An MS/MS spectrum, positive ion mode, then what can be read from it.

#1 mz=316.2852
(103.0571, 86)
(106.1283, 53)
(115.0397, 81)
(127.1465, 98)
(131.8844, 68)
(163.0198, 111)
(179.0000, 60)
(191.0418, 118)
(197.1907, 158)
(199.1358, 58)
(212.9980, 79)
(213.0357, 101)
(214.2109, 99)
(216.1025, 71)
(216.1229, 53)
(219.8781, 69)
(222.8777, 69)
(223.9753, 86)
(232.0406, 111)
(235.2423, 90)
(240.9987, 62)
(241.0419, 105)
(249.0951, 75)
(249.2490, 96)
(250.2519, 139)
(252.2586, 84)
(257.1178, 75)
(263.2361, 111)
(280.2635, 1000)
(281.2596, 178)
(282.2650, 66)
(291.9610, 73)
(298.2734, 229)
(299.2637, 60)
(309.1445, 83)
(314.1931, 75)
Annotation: Composition C18H38NO3+; not identified further. Observed at 296 s.
Possible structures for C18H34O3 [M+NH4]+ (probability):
- 26% FA 18:1+1O, CCCCCCCCC1OC1CCCCCCCC(=O)O
- 74% not listed

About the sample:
Species: Homo sapiens
Mass spectrometer: maXis
Study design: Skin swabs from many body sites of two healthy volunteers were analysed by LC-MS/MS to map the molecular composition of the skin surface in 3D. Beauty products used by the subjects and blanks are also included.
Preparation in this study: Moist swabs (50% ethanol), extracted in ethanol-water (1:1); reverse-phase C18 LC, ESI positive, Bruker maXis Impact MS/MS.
Material: skin swab
Method: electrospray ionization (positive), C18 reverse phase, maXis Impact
Clinical group: healthy
Extract: ethanol-water (1:1)
Data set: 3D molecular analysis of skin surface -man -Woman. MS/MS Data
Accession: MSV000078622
